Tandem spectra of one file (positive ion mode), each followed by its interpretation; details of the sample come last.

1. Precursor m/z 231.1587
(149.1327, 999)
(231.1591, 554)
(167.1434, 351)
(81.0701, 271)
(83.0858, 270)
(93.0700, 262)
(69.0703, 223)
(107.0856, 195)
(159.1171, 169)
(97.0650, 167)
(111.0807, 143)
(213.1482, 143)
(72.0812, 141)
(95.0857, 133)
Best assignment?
[M+H]+ of Dodecanedioic acid (C12H22O4); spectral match. O=C(O)CCCCCCCCCCC(=O)O Shorthand FA 12:1;O2. The spectrum does not place double bonds or branches. (Lipids and lipid-like molecules > Fatty Acyls). Retention time: 9.6 min.
Peaks:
69.0703 C5H9+
81.0701 C6H9+
83.0858 C6H11+
93.0700 C7H9+
95.0857 C7H11+
97.0650 C6H9O+
107.0856 C8H11+
111.0807 C7H11O+
149.1327 C11H17+ (CH6O4 lost)
159.1171 C12H15+ (H8O4 lost)
167.1434 C11H19O+ (CH2O2 + H2O lost)
213.1482 C12H21O3+ (H2O lost)
231.1591 C12H23O4+ precursor

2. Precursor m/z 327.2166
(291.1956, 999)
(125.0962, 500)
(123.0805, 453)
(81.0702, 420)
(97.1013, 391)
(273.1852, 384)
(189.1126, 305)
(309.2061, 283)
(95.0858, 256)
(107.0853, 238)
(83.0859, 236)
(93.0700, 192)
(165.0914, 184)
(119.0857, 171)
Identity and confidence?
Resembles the [M+H-H2O]+ spectrum of FA 18:2;O3 (m/z 311.2217); the precursor differs by +O. 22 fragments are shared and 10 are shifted. That gives C18H31O5+. The scaffold is a hypothesis. Retention time: 9.5 min.
Peaks:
81.0702 C6H9+
83.0859 C6H11+
93.0700 C7H9+
95.0858 C7H11+
97.1013 C7H13+
107.0853 C8H11+
119.0857 C9H11+
123.0805 C8H11O+
125.0962 C8H13O+
165.0914 C10H13O2+
273.1852 C18H25O2+ (3 H2O lost)
291.1956 C18H27O3+ (2 H2O lost)
309.2061 C18H29O4+ (H2O lost)

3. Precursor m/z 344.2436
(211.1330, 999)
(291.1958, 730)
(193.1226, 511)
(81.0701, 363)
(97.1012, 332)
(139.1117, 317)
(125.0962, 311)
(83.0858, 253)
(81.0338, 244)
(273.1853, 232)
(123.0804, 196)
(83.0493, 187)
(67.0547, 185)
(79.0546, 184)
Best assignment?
C18H34NO5+; most likely C18H30O5 as [M+NH4]+. No structure assigned. Retention time: 9.4 min.
Peaks:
67.0547 C5H7+
79.0546 C6H7+
81.0338 C5H5O+
81.0701 C6H9+
83.0493 C5H7O+
83.0858 C6H11+
97.1012 C7H13+
123.0804 C8H11O+
125.0962 C8H13O+
139.1117 C9H15O+
211.1330 C12H19O3+
273.1853 C18H25O2+ (H9NO3 lost)
291.1958 C18H27O3+ (2 H2O + NH3 lost)

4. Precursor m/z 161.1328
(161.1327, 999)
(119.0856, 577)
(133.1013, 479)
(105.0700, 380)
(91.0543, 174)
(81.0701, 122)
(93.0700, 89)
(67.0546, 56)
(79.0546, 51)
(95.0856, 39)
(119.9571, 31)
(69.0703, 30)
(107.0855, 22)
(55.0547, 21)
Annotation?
Composition C12H17+; not identified further. Retention time: 9.3 min.
Peaks:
67.0546 C5H7+ (C7H10 lost)
69.0703 C5H9+ (C7H8 lost)
79.0546 C6H7+ (C6H10 lost)
81.0701 C6H9+ (C6H8 lost)
91.0543 C7H7+ (C5H10 lost)
93.0700 C7H9+ (C5H8 lost)
95.0856 C7H11+ (C5H6 lost)
105.0700 C8H9+ (C4H8 lost)
119.0856 C9H11+ (C3H6 lost)
133.1013 C10H13+ (C2H4 lost)
161.1327 C12H17+ precursor

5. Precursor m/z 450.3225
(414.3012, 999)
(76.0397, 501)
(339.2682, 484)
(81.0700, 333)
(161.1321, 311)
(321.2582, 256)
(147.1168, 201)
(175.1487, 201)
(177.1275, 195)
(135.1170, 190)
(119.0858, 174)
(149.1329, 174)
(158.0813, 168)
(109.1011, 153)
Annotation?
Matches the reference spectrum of Glycoursodeoxycholic acid. Formula C26H43NO5, ion [M+H]+, structure C(=O)(O)CNC(=O)CCC(C)C1CCC2C3C(O)CC4CC(O)CCC4(C)C3CCC12C. Could also be glycodeoxycholic acid (CC(CCC(=O)NCC(=O)O)C1CCC2C3CCC4CC(O)CCC4(C)C3CC(O)C12C). Retention time: 9.6 min.
Peaks:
76.0397 C2H6NO2+
81.0700 C6H9+
109.1011 C8H13+
119.0858 C9H11+
135.1170 C10H15+
147.1168 C11H15+
149.1329 C11H17+
158.0813 C7H12NO3+
161.1321 C12H17+
175.1487 C13H19+
177.1275 C12H17O+
321.2582 C24H33+
339.2682 C24H35O+
414.3012 C26H40NO3+ (2 H2O lost)

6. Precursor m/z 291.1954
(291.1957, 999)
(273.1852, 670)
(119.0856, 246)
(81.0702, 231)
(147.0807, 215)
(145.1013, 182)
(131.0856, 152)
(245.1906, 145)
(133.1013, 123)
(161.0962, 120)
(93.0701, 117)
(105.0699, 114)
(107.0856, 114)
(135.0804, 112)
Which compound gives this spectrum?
Composition C18H27O3+; not identified further. Retention time: 9.5 min.
Peaks:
81.0702 C6H9+
93.0701 C7H9+
105.0699 C8H9+
107.0856 C8H11+
119.0856 C9H11+
131.0856 C10H11+
133.1013 C10H13+
135.0804 C9H11O+
145.1013 C11H13+
147.0807 C10H11O+
161.0962 C11H13O+
245.1906 C17H25O+ (CH2O2 lost)
273.1852 C18H25O2+ (H2O lost)
291.1957 C18H27O3+ precursor

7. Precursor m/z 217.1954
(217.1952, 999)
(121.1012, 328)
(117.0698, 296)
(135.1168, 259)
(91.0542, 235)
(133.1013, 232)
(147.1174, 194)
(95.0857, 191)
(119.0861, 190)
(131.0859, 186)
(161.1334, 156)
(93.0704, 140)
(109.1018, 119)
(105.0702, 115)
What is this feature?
Formula only (level 4): ion C16H25+; adduct uncertain. Retention time: 9.5 min.
Peaks:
91.0542 C7H7+
93.0704 C7H9+
95.0857 C7H11+
105.0702 C8H9+
109.1018 C8H13+
117.0698 C9H9+
119.0861 C9H11+ (C7H14 lost)
121.1012 C9H13+ (C7H12 lost)
131.0859 C10H11+ (C6H14 lost)
133.1013 C10H13+ (C6H12 lost)
135.1168 C10H15+ (C6H10 lost)
147.1174 C11H15+ (C5H10 lost)
161.1334 C12H17+ (C4H8 lost)
217.1952 C16H25+ precursor

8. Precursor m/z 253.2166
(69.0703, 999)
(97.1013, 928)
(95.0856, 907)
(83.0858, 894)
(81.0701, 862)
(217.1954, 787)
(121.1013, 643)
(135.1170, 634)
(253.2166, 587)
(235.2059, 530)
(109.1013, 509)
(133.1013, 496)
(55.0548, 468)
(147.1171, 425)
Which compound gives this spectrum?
Composition C16H29O2+; not identified further. Class: Fatty Acyls. Retention time: 9.5 min.
Peaks:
55.0548 C4H7+
69.0703 C5H9+
81.0701 C6H9+
83.0858 C6H11+
95.0856 C7H11+
97.1013 C7H13+
109.1013 C8H13+
121.1013 C9H13+
133.1013 C10H13+
135.1170 C10H15+
217.1954 C16H25+ (2 H2O lost)
235.2059 C16H27O+ (H2O lost)
253.2166 C16H29O2+ precursor

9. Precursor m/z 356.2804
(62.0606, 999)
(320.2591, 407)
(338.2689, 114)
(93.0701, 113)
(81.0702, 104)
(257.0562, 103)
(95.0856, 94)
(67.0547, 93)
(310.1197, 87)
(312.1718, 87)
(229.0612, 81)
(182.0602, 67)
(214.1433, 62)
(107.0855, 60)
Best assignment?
C20H38NO4+; most likely C20H37NO4 as [M+H]+. No structure assigned. Class: Organonitrogen compounds. Retention time: 9.6 min.
Peaks:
62.0606 C2H8NO+
67.0547 C5H7+
81.0702 C6H9+
93.0701 C7H9+
95.0856 C7H11+
107.0855 C8H11+
214.1433 C11H20NO3+
320.2591 C20H34NO2+ (2 H2O lost)
338.2689 C20H36NO3+ (H2O lost)

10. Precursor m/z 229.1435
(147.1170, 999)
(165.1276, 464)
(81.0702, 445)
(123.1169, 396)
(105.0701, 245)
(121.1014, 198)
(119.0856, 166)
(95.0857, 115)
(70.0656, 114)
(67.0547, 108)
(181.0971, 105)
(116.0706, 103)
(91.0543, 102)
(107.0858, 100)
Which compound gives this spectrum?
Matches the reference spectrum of FA 12:2;O2: C12H20O4, ion [M+H]+. (fatty acid). Retention time: 9.3 min.
Peaks:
67.0547 C5H7+
81.0702 C6H9+
91.0543 C7H7+
95.0857 C7H11+
105.0701 C8H9+
107.0858 C8H11+
119.0856 C9H11+
121.1014 C9H13+
123.1169 C9H15+
147.1170 C11H15+ (CH6O4 lost)
165.1276 C11H17O+ (CH2O2 + H2O lost)

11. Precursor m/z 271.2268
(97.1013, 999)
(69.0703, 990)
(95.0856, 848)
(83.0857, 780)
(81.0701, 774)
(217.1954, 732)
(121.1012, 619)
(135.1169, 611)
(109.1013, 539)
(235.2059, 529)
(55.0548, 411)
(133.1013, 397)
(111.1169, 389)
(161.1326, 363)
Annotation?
Level 3: related to the [M+H]+ ion of Nephrosteranic acid, CCCCCCCCCCCC1OC(=O)C(C)C1C(=O)O, with -CO (-27.9949 Da). 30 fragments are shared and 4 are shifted. Likely C16H30O3, observed as [M+H]+. The link is tentative. Retention time: 9.5 min.
Peaks:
55.0548 C4H7+
69.0703 C5H9+
81.0701 C6H9+
83.0857 C6H11+
95.0856 C7H11+
97.1013 C7H13+
109.1013 C8H13+
121.1012 C9H13+
133.1013 C10H13+
135.1169 C10H15+
217.1954 C16H25+ (3 H2O lost)
235.2059 C16H27O+ (2 H2O lost)

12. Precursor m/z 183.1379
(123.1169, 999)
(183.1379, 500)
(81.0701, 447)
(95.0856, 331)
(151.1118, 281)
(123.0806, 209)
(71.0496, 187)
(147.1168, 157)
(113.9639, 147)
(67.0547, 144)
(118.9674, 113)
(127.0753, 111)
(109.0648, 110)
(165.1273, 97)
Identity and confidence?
Composition C11H19O2+; not identified further. Retention time: 9.3 min.
Peaks:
67.0547 C5H7+
71.0496 C4H7O+
81.0701 C6H9+
95.0856 C7H11+ (C4H8O2 lost)
109.0648 C7H9O+ (C4H10O lost)
123.0806 C8H11O+ (C3H8O lost)
123.1169 C9H15+ (C2H4O2 lost)
127.0753 C7H11O2+ (C4H8 lost)
147.1168 C11H15+ (2 H2O lost)
151.1118 C10H15O+ (CH4O lost)
165.1273 C11H17O+ (H2O lost)
183.1379 C11H19O2+ precursor

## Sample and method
Source given for the study: 818|Bacteroides thetaiotaomicron
MS platform: Q Exactive
Sample metadata: medium: PSB; treatment: Lettuce extract; time: 72 h; extract: C18 SPE, methanol-water (1:1); method: C18 reverse phase, positive mode, Q Exactive
Study: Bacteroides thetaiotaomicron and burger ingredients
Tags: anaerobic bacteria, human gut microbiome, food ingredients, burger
